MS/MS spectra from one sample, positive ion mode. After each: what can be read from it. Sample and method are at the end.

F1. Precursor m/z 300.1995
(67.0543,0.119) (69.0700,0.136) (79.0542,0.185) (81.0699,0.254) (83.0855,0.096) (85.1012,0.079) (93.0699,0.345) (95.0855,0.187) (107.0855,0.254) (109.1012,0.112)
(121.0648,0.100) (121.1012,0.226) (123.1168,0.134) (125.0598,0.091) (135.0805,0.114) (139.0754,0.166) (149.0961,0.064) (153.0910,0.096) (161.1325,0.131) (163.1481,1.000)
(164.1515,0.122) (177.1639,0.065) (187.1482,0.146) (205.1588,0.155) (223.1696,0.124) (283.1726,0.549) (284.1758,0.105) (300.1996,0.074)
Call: Ion formula C16H30NO2S+; adduct and structure open. RT = 5.2 min.
Peaks:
- m/z 300.1996 C16H30NO2S+ precursor
- m/z 283.1726 C16H27O2S+ loss of NH3
- m/z 223.1696 C14H23O2+ loss of C2H7NS
- m/z 205.1588 C14H21O+ loss of C2H9NOS
- m/z 187.1482 C14H19+
- m/z 177.1639 C13H21+
- m/z 163.1481 C12H19+
- m/z 161.1325 C12H17+
- m/z 153.0910 C9H13O2+
- m/z 149.0961 C10H13O+
- m/z 139.0754 C8H11O2+
- m/z 135.0805 C9H11O+
- m/z 125.0598 C7H9O2+
- m/z 123.1168 C9H15+
- m/z 121.1012 C9H13+
- m/z 121.0648 C8H9O+
- m/z 109.1012 C8H13+
- m/z 107.0855 C8H11+
- m/z 95.0855 C7H11+
- m/z 93.0699 C7H9+
- m/z 85.1012 C6H13+
- m/z 83.0855 C6H11+
- m/z 81.0699 C6H9+
- m/z 79.0542 C6H7+
- m/z 69.0700 C5H9+
- m/z 67.0543 C5H7+

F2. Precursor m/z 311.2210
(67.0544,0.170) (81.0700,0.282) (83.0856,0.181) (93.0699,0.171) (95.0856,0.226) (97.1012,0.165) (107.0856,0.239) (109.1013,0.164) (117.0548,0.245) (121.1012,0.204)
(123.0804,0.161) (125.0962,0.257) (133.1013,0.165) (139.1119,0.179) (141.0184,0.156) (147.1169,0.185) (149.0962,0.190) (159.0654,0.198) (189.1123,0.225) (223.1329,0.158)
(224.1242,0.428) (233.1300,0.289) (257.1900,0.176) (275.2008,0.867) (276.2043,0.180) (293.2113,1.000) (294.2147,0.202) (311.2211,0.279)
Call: Ion formula C18H31O4+; adduct and structure open. RT = 5.1 min.
Peaks:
- m/z 311.2211 C18H31O4+ precursor
- m/z 293.2113 C18H29O3+ loss of H2O
- m/z 275.2008 C18H27O2+ loss of 2 H2O
- m/z 257.1900 C18H25O+ loss of 3 H2O
- m/z 223.1329 C13H19O3+ loss of C5H12O
- m/z 189.1123 C9H17O4+
- m/z 159.0654 C7H11O4+
- m/z 149.0962 C10H13O+
- m/z 147.1169 C11H15+
- m/z 141.0184 C6H5O4+
- m/z 139.1119 C9H15O+
- m/z 133.1013 C10H13+
- m/z 125.0962 C8H13O+
- m/z 123.0804 C8H11O+
- m/z 121.1012 C9H13+
- m/z 117.0548 C5H9O3+
- m/z 109.1013 C8H13+
- m/z 107.0856 C8H11+
- m/z 97.1012 C7H13+
- m/z 95.0856 C7H11+
- m/z 93.0699 C7H9+
- m/z 83.0856 C6H11+
- m/z 81.0700 C6H9+
- m/z 67.0544 C5H7+

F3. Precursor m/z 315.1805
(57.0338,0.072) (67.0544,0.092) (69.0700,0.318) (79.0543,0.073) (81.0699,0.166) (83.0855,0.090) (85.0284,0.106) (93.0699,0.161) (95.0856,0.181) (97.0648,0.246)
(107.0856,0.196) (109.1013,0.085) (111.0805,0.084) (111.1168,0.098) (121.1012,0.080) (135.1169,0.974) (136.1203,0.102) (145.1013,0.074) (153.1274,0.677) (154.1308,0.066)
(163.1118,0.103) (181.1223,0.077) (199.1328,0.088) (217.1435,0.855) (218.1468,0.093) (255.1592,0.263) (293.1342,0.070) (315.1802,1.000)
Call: Ion formula C16H27O6+; adduct and structure open. RT = 5.1 min.
Peaks:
- m/z 315.1802 C16H27O6+ precursor
- m/z 255.1592 C14H23O4+ loss of C2H4O2
- m/z 217.1435 C11H21O4+ loss of C5H6O2
- m/z 199.1328 C11H19O3+
- m/z 181.1223 C11H17O2+
- m/z 163.1118 C11H15O+
- m/z 153.1274 C10H17O+
- m/z 145.1013 C11H13+
- m/z 135.1169 C10H15+
- m/z 121.1012 C9H13+
- m/z 111.1168 C8H15+
- m/z 111.0805 C7H11O+
- m/z 109.1013 C8H13+
- m/z 107.0856 C8H11+
- m/z 97.0648 C6H9O+
- m/z 95.0856 C7H11+
- m/z 93.0699 C7H9+
- m/z 85.0284 C4H5O2+
- m/z 83.0855 C6H11+
- m/z 81.0699 C6H9+
- m/z 79.0543 C6H7+
- m/z 69.0700 C5H9+
- m/z 67.0544 C5H7+
- m/z 57.0338 C3H5O+

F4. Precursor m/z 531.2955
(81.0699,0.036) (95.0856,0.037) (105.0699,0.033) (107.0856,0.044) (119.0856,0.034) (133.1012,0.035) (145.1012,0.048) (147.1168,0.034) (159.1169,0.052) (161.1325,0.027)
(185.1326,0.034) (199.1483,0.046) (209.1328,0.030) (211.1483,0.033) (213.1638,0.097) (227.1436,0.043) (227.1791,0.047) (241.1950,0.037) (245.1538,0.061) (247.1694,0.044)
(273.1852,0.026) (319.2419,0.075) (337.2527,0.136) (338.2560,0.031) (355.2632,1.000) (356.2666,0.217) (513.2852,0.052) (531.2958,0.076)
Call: Ion formula C30H43O8+; adduct and structure open. Class: Steroids and steroid derivatives. RT = 5.1 min.
Peaks:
- m/z 531.2958 C30H43O8+ precursor
- m/z 513.2852 C30H41O7+ loss of H2O
- m/z 355.2632 C24H35O2+
- m/z 337.2527 C24H33O+
- m/z 319.2419 C24H31+
- m/z 247.1694 C16H23O2+
- m/z 245.1538 C16H21O2+
- m/z 227.1791 C17H23+
- m/z 227.1436 C16H19O+
- m/z 213.1638 C16H21+
- m/z 199.1483 C15H19+
- m/z 159.1169 C12H15+
- m/z 145.1012 C11H13+
- m/z 107.0856 C8H11+

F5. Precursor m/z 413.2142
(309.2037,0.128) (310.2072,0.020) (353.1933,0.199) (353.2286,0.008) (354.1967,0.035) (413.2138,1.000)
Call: Ion formula C19H34NaO8+; adduct and structure open. RT = 5.2 min.
Peaks:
- m/z 413.2138 C19H34NaO8+ precursor
- m/z 353.1933 C17H30NaO6+ loss of C2H4O2
- m/z 309.2037 C16H30NaO4+

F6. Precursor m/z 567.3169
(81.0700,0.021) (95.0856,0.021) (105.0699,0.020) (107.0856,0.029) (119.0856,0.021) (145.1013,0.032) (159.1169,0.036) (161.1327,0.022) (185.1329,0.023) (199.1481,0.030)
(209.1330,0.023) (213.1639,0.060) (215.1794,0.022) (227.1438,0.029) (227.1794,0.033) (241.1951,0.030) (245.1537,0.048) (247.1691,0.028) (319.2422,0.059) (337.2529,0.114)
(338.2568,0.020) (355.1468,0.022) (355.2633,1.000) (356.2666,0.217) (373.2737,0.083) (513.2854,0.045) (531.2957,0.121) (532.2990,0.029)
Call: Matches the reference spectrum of Cholic acid glucuronide. Formula C30H48O11, ion [M+H-H2O]+, structure CC(CCC(=O)O)C1CCC2C3C(O)CC4CC(OC5OC(C(=O)O)C(O)C(O)C5O)CCC4(C)C3CC(O)C12C. A positional isomer or stereoisomer could give the same spectrum. RT = 5.1 min.
Peaks:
- m/z 531.2957 C30H43O8+ loss of 2 H2O
- m/z 513.2854 C30H41O7+ loss of 3 H2O
- m/z 373.2737 C24H37O3+
- m/z 355.2633 C24H35O2+
- m/z 337.2529 C24H33O+
- m/z 247.1691 C16H23O2+
- m/z 245.1537 C16H21O2+
- m/z 241.1951 C18H25+
- m/z 227.1794 C17H23+
- m/z 227.1438 C16H19O+
- m/z 215.1794 C16H23+
- m/z 213.1639 C16H21+
- m/z 209.1330 C16H17+
- m/z 199.1481 C15H19+
- m/z 185.1329 C14H17+
- m/z 161.1327 C12H17+
- m/z 159.1169 C12H15+
- m/z 145.1013 C11H13+
- m/z 119.0856 C9H11+
- m/z 107.0856 C8H11+

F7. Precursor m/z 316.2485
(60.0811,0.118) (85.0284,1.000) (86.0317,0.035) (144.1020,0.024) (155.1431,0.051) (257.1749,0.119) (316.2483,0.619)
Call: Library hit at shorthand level: CAR 10:0 | C17H33NO4 | [M+H]+. RT = 5.0 min.
Peaks:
- m/z 316.2483 C17H34NO4+ precursor
- m/z 257.1749 C14H25O4+ loss of C3H9N
- m/z 155.1431 C10H19O+
- m/z 144.1020 C7H14NO2+
- m/z 85.0284 C4H5O2+
- m/z 60.0811 C3H10N+

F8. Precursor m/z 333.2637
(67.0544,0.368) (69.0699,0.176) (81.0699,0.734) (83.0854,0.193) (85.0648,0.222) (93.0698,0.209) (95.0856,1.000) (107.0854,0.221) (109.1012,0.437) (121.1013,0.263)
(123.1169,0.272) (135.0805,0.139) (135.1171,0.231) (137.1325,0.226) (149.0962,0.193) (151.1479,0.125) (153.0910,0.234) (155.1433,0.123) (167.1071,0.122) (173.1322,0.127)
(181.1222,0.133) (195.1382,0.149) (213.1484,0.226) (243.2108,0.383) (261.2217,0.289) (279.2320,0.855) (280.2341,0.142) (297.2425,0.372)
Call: Ion C18H37O5+, likely [M+H]+ of C18H36O5; structure open. RT = 5.0 min.
Peaks:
- m/z 297.2425 C18H33O3+ loss of 2 H2O
- m/z 279.2320 C18H31O2+ loss of 3 H2O
- m/z 261.2217 C18H29O+ loss of H8O4
- m/z 243.2108 C18H27+ loss of H10O5
- m/z 181.1222 C11H17O2+
- m/z 173.1322 C13H17+
- m/z 167.1071 C10H15O2+
- m/z 155.1433 C10H19O+
- m/z 153.0910 C9H13O2+
- m/z 151.1479 C11H19+
- m/z 149.0962 C10H13O+
- m/z 137.1325 C10H17+
- m/z 135.1171 C10H15+
- m/z 135.0805 C9H11O+
- m/z 123.1169 C9H15+
- m/z 121.1013 C9H13+
- m/z 109.1012 C8H13+
- m/z 107.0854 C8H11+
- m/z 95.0856 C7H11+
- m/z 93.0698 C7H9+
- m/z 85.0648 C5H9O+
- m/z 83.0854 C6H11+
- m/z 81.0699 C6H9+
- m/z 69.0699 C5H9+
- m/z 67.0544 C5H7+
Ranked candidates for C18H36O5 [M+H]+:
- CCCCCC(O)C(O)CC(O)CCCCCCCCC(=O)O (in silico) 5%
- 9,10,13-trihydroxystearic acid, CCCCCC(O)CCC(O)C(O)CCCCCCCC(=O)O 4%
- 9,12,13-trihydroxyoctadecanoic acid, CCCCCC(O)C(O)CCC(O)CCCCCCCC(=O)O (in silico) 3%
- not listed 88%

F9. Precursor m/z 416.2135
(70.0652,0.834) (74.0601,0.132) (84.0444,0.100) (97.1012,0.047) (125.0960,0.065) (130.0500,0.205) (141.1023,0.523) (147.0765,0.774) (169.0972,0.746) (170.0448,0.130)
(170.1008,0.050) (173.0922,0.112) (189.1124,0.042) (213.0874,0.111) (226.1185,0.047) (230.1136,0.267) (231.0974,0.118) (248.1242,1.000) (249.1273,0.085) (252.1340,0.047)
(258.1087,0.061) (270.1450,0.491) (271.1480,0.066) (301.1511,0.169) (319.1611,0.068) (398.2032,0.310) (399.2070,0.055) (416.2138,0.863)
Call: Ion C17H30N5O7+, likely [M+H]+ of C17H29N5O7; structure open. RT = 5.2 min.
Peaks:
- m/z 416.2138 C17H30N5O7+ precursor
- m/z 398.2032 C17H28N5O6+ loss of H2O
- m/z 319.1611 C12H23N4O6+ loss of C5H7NO
- m/z 301.1511 C12H21N4O5+
- m/z 270.1450 C12H20N3O4+
- m/z 258.1087 C10H16N3O5+
- m/z 252.1340 C12H18N3O3+
- m/z 248.1242 C9H18N3O5+
- m/z 231.0974 C9H15N2O5+
- m/z 230.1136 C9H16N3O4+
- m/z 226.1185 C10H16N3O3+
- m/z 213.0874 C9H13N2O4+
- m/z 189.1124 C9H17O4+
- m/z 173.0922 C7H13N2O3+
- m/z 170.0448 C7H8NO4+
- m/z 169.0972 C8H13N2O2+
- m/z 147.0765 C5H11N2O3+
- m/z 141.1023 C7H13N2O+
- m/z 130.0500 C5H8NO3+
- m/z 125.0960 C8H13O+
- m/z 97.1012 C7H13+
- m/z 84.0444 C4H6NO+
- m/z 74.0601 C3H8NO+
- m/z 70.0652 C4H8N+
Ranked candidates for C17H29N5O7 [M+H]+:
- CC(NC(=O)C1CCCN1)C(=O)NC(C(=O)NC(CCC(N)=O)C(=O)O)C(C)O (in silico) 19%
- not listed 81%

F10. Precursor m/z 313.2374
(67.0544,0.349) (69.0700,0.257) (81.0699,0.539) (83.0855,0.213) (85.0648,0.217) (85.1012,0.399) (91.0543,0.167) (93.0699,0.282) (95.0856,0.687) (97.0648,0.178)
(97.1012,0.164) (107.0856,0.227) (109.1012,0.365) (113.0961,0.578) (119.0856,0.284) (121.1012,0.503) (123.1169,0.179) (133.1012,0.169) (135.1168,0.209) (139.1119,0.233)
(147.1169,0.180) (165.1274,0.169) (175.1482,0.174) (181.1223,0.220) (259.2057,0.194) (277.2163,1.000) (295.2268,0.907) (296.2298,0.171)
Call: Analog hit: FA 18:2;O3 | [M+H-H2O]+ | delta +2.0157 | +H2. Ion formula C18H33O4+. Probably two more hydrogens (a reduced form); the site is not known. The scaffold is a hypothesis. RT = 5.3 min.
Peaks:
- m/z 295.2268 C18H31O3+ loss of H2O
- m/z 277.2163 C18H29O2+ loss of 2 H2O
- m/z 259.2057 C18H27O+ loss of 3 H2O
- m/z 165.1274 C11H17O+
- m/z 147.1169 C11H15+
- m/z 139.1119 C9H15O+
- m/z 135.1168 C10H15+
- m/z 133.1012 C10H13+
- m/z 123.1169 C9H15+
- m/z 121.1012 C9H13+
- m/z 119.0856 C9H11+
- m/z 113.0961 C7H13O+
- m/z 109.1012 C8H13+
- m/z 107.0856 C8H11+
- m/z 97.1012 C7H13+
- m/z 97.0648 C6H9O+
- m/z 95.0856 C7H11+
- m/z 93.0699 C7H9+
- m/z 91.0543 C7H7+
- m/z 85.1012 C6H13+
- m/z 85.0648 C5H9O+
- m/z 83.0855 C6H11+
- m/z 81.0699 C6H9+
- m/z 69.0700 C5H9+
- m/z 67.0544 C5H7+

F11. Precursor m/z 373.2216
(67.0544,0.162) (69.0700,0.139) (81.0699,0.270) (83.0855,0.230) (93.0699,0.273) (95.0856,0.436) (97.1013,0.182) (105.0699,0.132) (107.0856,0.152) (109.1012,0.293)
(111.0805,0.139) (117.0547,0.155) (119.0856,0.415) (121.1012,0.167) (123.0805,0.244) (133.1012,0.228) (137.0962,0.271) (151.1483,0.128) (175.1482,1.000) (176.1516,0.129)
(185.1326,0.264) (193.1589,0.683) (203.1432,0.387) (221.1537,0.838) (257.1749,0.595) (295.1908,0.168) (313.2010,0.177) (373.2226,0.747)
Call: Ion C19H33O7+, likely [M+H]+ of C19H32O7; structure open. RT = 5.2 min.
Peaks:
- m/z 373.2226 C19H33O7+ precursor
- m/z 313.2010 C17H29O5+ loss of C2H4O2
- m/z 295.1908 C17H27O4+ loss of C2H6O3
- m/z 257.1749 C14H25O4+
- m/z 221.1537 C14H21O2+
- m/z 203.1432 C14H19O+
- m/z 193.1589 C13H21O+
- m/z 185.1326 C14H17+
- m/z 175.1482 C13H19+
- m/z 151.1483 C11H19+
- m/z 137.0962 C9H13O+
- m/z 133.1012 C10H13+
- m/z 123.0805 C8H11O+
- m/z 121.1012 C9H13+
- m/z 119.0856 C9H11+
- m/z 117.0547 C5H9O3+
- m/z 111.0805 C7H11O+
- m/z 109.1012 C8H13+
- m/z 107.0856 C8H11+
- m/z 105.0699 C8H9+
- m/z 97.1013 C7H13+
- m/z 95.0856 C7H11+
- m/z 93.0699 C7H9+
- m/z 83.0855 C6H11+
- m/z 81.0699 C6H9+
- m/z 69.0700 C5H9+
- m/z 67.0544 C5H7+

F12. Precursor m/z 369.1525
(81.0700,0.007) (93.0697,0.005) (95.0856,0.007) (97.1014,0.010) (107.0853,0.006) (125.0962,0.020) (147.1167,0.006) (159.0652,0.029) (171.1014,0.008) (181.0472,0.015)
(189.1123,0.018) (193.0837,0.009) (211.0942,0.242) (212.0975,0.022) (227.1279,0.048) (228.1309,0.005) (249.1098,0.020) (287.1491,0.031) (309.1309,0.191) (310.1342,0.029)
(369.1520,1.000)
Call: Ion C16H26NaO8+, likely [M+Na]+ of C16H26O8; structure open. RT = 5.2 min.
Peaks:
- m/z 369.1520 C16H26NaO8+ precursor
- m/z 309.1309 C14H22NaO6+ loss of C2H4O2
- m/z 287.1491 C14H23O6+ loss of C2H3NaO2
- m/z 249.1098 C12H18NaO4+
- m/z 227.1279 C12H19O4+
- m/z 211.0942 C9H16NaO4+
- m/z 189.1123 C9H17O4+
- m/z 181.0472 C7H10NaO4+
- m/z 159.0652 C7H11O4+
- m/z 125.0962 C8H13O+
- m/z 97.1014 C7H13+

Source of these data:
Species: Baboon
Instrument: Q Exactive
Study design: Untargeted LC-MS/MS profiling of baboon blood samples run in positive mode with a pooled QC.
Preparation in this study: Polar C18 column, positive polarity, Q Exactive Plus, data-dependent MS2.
Material: blood
Method: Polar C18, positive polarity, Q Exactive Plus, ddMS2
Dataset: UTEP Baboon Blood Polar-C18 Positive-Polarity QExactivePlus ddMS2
